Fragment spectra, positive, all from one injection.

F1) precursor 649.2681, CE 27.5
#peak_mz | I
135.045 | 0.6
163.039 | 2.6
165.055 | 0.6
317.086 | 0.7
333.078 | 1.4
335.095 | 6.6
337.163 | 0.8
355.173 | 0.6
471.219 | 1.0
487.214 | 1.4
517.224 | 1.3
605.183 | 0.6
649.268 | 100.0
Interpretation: C27H46NaO16+; most likely C27H46O16 as [M+Na]+. No structure assigned. (p = 0.98).
Peaks:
  649.268 C27H46NaO16+ precursor
  355.173 C16H28NaO7+
  337.163 C16H26NaO6+
  335.095 C11H20NaO10+
  165.055 C9H9O3+
  163.039 C9H7O3+
  135.045 C8H7O2+

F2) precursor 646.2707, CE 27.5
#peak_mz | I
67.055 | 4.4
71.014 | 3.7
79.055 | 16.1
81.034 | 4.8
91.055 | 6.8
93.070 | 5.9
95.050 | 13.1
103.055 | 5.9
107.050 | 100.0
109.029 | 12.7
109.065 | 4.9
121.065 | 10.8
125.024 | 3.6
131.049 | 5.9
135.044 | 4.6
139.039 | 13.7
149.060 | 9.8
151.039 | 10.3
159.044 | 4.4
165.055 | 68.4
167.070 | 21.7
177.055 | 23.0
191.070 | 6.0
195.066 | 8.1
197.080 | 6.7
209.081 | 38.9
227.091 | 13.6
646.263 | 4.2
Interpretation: Tentative composition C29H44NO15+. (p = 0.58).
Peaks:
  227.091 C11H15O5+
  209.081 C11H13O4+
  197.080 C10H13O4+
  195.066 C10H11O4+
  191.070 C11H11O3+
  177.055 C10H9O3+
  167.070 C9H11O3+
  165.055 C9H9O3+
  159.044 C10H7O2+
  151.039 C8H7O3+
  149.060 C9H9O2+
  139.039 C7H7O3+
  135.044 C8H7O2+
  131.049 C9H7O+
  121.065 C8H9O+
  109.065 C7H9O+
  109.029 C6H5O2+
  107.050 C7H7O+
  103.055 C8H7+
  95.050 C6H7O+
  93.070 C7H9+
  91.055 C7H7+
  81.034 C5H5O+
  79.055 C6H7+
  67.055 C5H7+

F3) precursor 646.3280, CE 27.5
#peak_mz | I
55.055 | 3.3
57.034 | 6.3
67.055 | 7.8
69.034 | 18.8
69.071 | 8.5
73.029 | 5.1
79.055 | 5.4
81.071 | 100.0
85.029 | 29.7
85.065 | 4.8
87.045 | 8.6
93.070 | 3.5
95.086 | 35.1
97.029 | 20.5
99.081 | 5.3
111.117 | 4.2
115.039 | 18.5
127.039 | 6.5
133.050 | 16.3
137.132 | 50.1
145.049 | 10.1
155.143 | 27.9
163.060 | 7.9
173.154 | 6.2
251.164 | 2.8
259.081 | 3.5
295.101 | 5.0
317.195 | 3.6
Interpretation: C27H52NO16+; most likely C27H48O16 as [M+NH4]+. No structure assigned. Class: Fatty Acyls. (p = 0.99).
Peaks:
  173.154 C10H21O2+
  163.060 C6H11O5+
  155.143 C10H19O+
  145.049 C6H9O4+
  137.132 C10H17+
  133.050 C5H9O4+
  127.039 C6H7O3+
  115.039 C5H7O3+
  111.117 C8H15+
  99.081 C6H11O+
  97.029 C5H5O2+
  95.086 C7H11+
  87.045 C4H7O2+
  85.065 C5H9O+
  85.029 C4H5O2+
  81.071 C6H9+
  79.055 C6H7+
  73.029 C3H5O2+
  69.071 C5H9+
  69.034 C4H5O+
  67.055 C5H7+
  57.034 C3H5O+
